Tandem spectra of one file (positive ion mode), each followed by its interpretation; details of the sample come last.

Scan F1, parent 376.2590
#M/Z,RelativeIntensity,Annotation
125.0705,3.3,C6H9N2O+
191.1173,1.6,C11H15N2O+
209.1278,16.0,C11H17N2O2+
210.1302,1.9,
218.1282,8.3,C12H16N3O+
275.1749,10.0,C16H23N2O2+
292.2013,19.8,C16H26N3O2+ (loss of C5H8O)
293.1865,7.9,C16H25N2O3+ (loss of C5H9N)
302.1857,15.9,C17H24N3O2+ (loss of C4H10O)
376.2589,100.0,precursor
Best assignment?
Composition C21H34N3O3+; not identified further. Likely class: Benzene and substituted derivatives. RT 10.5 min.

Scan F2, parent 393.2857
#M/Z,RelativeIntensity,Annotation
86.0965,7.7,C5H12N+
197.1283,4.6,C10H17N2O2+
209.1285,7.5,C11H17N2O2+
211.1437,13.8,C11H19N2O2+
292.2017,12.9,C16H26N3O2+
302.1857,15.0,
376.2584,100.0,C21H34N3O3+ (loss of NH3)
What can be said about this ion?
Composition C21H37N4O3+; not identified further. Likely class: Benzene and substituted derivatives. RT 10.6 min.

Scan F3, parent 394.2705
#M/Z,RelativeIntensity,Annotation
86.0962,14.1,C5H12N+
102.0914,6.1,C5H12NO+
156.1379,6.2,C9H18NO+
197.1285,9.3,C10H17N2O2+
201.1226,4.2,C9H17N2O3+
211.1436,26.2,C11H19N2O2+
275.1755,4.2,C16H23N2O2+
292.2012,13.4,C16H26N3O2+
302.1862,17.2,C19H26O3+•
376.2592,100.0,C21H34N3O3+ (loss of H2O)
Identity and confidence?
Tentative composition C21H36N3O4+. This ion alone may not settle the call. RT 10.6 min.

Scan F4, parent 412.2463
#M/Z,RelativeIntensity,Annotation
84.0808,6.5,C5H10N+
86.0961,6.6,
240.2326,11.6,C15H30NO+
271.2266,100.0,C16H31O3+
394.2346,13.1,C18H37NO6P+ (loss of H2O)
412.2461,22.0,precursor
Best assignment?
lysophosphatidylethanolamine; LPE 13:0; C18H38NO7P; [M+H]+. RT 10.8 min.

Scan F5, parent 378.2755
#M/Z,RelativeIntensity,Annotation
83.0603,4.7,C4H7N2+
86.0963,9.6,C5H12N+
95.0602,4.7,C5H7N2+
100.0390,7.6,C4H6NO2+
110.0710,100.0,C5H8N3+
111.0739,5.7,
156.0762,41.9,C6H10N3O2+
168.1012,8.6,C9H14NO2+
378.2742,50.4,precursor
Identity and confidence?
Ion C21H36N3O3+, likely [M+H]+ of C21H35N3O3; structure open. RT 10.9 min.

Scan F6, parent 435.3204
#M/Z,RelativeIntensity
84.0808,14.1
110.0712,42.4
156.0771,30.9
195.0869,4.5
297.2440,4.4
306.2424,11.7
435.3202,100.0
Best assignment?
Not annotated. RT 11.0 min.

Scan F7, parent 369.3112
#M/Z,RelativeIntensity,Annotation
84.0808,100.0,C5H10N+
85.0845,5.3,
100.0756,26.0,C5H10NO+
110.0711,18.0,
121.1011,4.9,C9H13+
130.0861,35.0,C6H12NO2+
147.1129,9.5,C6H15N2O2+
369.3106,88.3,precursor
What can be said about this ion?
Ion C21H41N2O3+, likely [M+H]+ of C21H40N2O3; structure open. Likely class: Carboxylic acids and derivatives. RT 11.0 min.

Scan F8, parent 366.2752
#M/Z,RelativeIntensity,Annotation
83.0603,5.5,C4H7N2+
84.0807,15.7,C5H10N+
95.0603,4.3,C5H7N2+
110.0710,100.0,C5H8N3+
111.0739,5.7,
130.0861,5.6,C6H12NO2+
156.0764,38.3,C6H10N3O2+
366.2749,43.8,precursor
Identity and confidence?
Ion C20H36N3O3+, likely [M+H]+ of C20H35N3O3; structure open. RT 11.1 min.
Possible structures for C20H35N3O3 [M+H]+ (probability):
- C14:0 N-Acyl Histidine, CCCCCCCCCCCCCC(=O)NC(Cc1cnc[nH]1)C(=O)O: 14%
- other: 86%

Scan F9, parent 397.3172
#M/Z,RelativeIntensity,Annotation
70.0650,19.6,C4H8N+
72.0806,2.6,C4H10N+
83.0854,4.2,C6H11+
86.0964,1.5,C5H12N+
93.0696,1.8,C7H9+
95.0854,2.7,C7H11+
109.1005,1.9,C8H13+
112.0867,11.7,C5H10N3+
116.0702,24.8,C5H10NO2+
121.1010,4.0,C9H13+
123.1165,1.4,C9H15+
130.0972,6.1,C5H12N3O+
135.1165,2.3,C10H15+
158.0919,21.9,C6H12N3O2+
175.1185,17.7,C6H15N4O2+
338.2682,5.0,C20H36NO3+ (loss of CH5N3)
380.2903,1.6,C21H38N3O3+ (loss of NH3)
397.3166,100.0,precursor
What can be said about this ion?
Ion C21H41N4O3+, likely [M+H]+ of C21H40N4O3; structure open. RT 11.3 min.

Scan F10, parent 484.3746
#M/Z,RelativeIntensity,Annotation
84.0809,63.9,C5H10N+
129.1020,100.0,C6H13N2O+
147.1125,7.5,C6H15N2O2+
365.3155,18.1,C22H41N2O2+
484.3737,60.7,precursor
Annotation?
Ion C26H50N3O5+, likely [M+H]+ of C26H49N3O5; structure open. Likely class: Carboxylic acids and derivatives. RT 11.4 min.
Possible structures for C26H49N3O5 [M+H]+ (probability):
- CCCCCCC=CCCCCCCCC(=O)NC(CCCCN)C(=O)NC(C(=O)O)C(C)O (in silico): 14%
- CCCCCCC=CCCCCCCCC(=O)NC(C(=O)NC(CCCCN)C(=O)O)C(C)O (in silico): 4%
- other: 82%

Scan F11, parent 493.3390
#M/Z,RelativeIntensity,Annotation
110.0712,100.0,C5H8N3+
156.0768,38.6,C6H10N3O2+
168.1018,6.0,C9H14NO2+
374.2820,7.7,
493.3374,46.3,precursor
What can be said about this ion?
Composition C26H45N4O5+; not identified further. RT 11.4 min.

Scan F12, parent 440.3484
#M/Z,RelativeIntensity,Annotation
84.0808,83.0,C5H10N+
95.0859,4.5,C7H11+
129.1021,57.3,C6H13N2O+
204.1344,8.7,C8H18N3O3+
297.2429,14.3,C18H33O3+
440.3479,100.0,precursor
What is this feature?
Composition C24H46N3O4+; not identified further. RT 11.4 min.

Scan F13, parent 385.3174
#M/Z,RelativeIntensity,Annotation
70.0654,13.2,C4H8N+
84.0810,15.5,C5H10N+
86.0966,17.9,C5H12N+
100.0393,15.6,C4H6NO2+
112.0867,7.2,C5H10N3+
116.0706,15.8,C5H10NO2+
130.0867,9.3,C6H12NO2+
158.0922,18.7,C6H12N3O2+
168.1018,22.3,C9H14NO2+
175.1185,12.5,C6H15N4O2+
203.1387,8.6,C9H19N2O3+
267.1332,4.3,
282.2793,4.5,C18H36NO+
285.1441,10.5,
326.2701,4.4,C19H36NO3+ (loss of CH5N3)
381.3113,6.5,
383.3268,18.8,
385.3171,100.0,precursor
Best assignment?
Ion C20H41N4O3+, likely [M+H]+ of C20H40N4O3; structure open. Likely class: Carboxylic acids and derivatives. RT 11.5 min.
Possible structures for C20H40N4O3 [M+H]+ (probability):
- C14:0 N-Acyl Arginine, CCCCCCCCCCCCCC(=O)NC(CCCN=C(N)N)C(=O)O: 27%
- other: 73%

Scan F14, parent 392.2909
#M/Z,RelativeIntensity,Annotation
83.0606,4.9,C4H7N2+
93.0450,4.2,C5H5N2+
95.0605,5.2,C5H7N2+
110.0714,100.0,C5H8N3+
111.0742,6.9,
156.0767,48.2,C6H10N3O2+
392.2910,65.2,precursor
Identity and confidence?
Ion C22H38N3O3+, likely [M+H]+ of C22H37N3O3; structure open. Likely class: Carboxylic acids and derivatives. RT 11.5 min.

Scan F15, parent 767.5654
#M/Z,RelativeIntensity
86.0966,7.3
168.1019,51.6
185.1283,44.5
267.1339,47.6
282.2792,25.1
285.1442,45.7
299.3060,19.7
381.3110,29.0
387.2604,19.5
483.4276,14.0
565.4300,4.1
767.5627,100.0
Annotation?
Unassigned. RT 11.5 min.

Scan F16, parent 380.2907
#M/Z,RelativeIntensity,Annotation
81.0702,4.5,C6H9+
84.0808,100.0,C5H10N+
95.0854,4.6,C7H11+
100.0760,6.1,C5H10NO+
110.0710,91.3,C5H8N3+
130.0859,42.1,C6H12NO2+
156.0766,36.0,C6H10N3O2+
280.2626,5.4,C18H34NO+
380.2900,54.5,precursor
What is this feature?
Ion C21H38N3O3+, likely [M+H]+ of C21H37N3O3; structure open. Likely class: Carboxylic acids and derivatives. RT 11.6 min.

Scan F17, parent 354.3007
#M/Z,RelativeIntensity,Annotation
70.0654,17.4,C4H8N+
81.0701,6.2,C6H9+
84.0811,29.2,C5H10N+
88.0392,34.4,C3H6NO2+
98.0599,7.1,C5H8NO+
116.0704,65.9,C5H10NO2+
130.0861,100.0,C6H12NO2+
133.0609,19.2,
308.2948,12.0,C20H38NO+ (loss of CH2O2)
354.2996,25.1,precursor
Best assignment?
Ion C21H40NO3+, likely [M+H]+ of C21H39NO3; structure open. RT 12.0 min.

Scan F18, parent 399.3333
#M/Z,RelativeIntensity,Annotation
70.0652,15.8,C4H8N+
72.0810,2.1,C4H10N+
86.0966,4.9,C5H12N+
95.0853,3.3,C7H11+
100.0392,5.0,C4H6NO2+
102.0910,2.5,C5H12NO+
112.0869,9.7,C5H10N3+
116.0704,20.7,C5H10NO2+
130.0975,4.7,C5H12N3O+
158.0922,20.7,C6H12N3O2+
168.1017,5.4,C9H14NO2+
175.1185,14.9,C6H15N4O2+
185.1280,2.3,C9H17N2O2+
242.2484,1.5,C15H32NO+
285.1448,4.2,
296.2942,1.9,C19H38NO+
340.2842,4.6,C20H38NO3+ (loss of CH5N3)
399.3318,100.0,precursor
Annotation?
Ion C21H43N4O3+, likely [M+H]+ of C21H42N4O3; structure open. Likely class: Carboxylic acids and derivatives. RT 12.1 min.

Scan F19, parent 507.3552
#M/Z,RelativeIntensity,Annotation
70.0654,7.8,C4H8N+
95.0599,5.5,C5H7N2+
110.0710,100.0,C5H8N3+
112.0872,6.6,C5H10N3+
156.0769,47.4,C6H10N3O2+
507.3531,38.1,precursor
Which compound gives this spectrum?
Composition C27H47N4O5+; not identified further. Likely class: Carboxylic acids and derivatives. RT 12.1 min.

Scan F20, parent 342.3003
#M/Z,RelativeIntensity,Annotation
70.0653,13.5,C4H8N+
84.0813,9.8,C5H10N+
88.0396,19.6,C3H6NO2+
116.0705,100.0,C5H10NO2+
130.0863,54.3,C6H12NO2+
296.2960,13.5,C19H38NO+ (loss of CH2O2)
340.3398,4.8,
342.3000,31.1,precursor
Annotation?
Tentative composition C20H40NO3+. RT 12.1 min.

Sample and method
Organism or sample type: Pseudoalteromonas
Instrument: impact II
Preparation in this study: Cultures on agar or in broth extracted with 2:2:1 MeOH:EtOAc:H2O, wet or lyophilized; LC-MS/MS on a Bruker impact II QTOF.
Extract: Lyophilized
Strain: Cnat-2-18
Medium: agar
Dataset: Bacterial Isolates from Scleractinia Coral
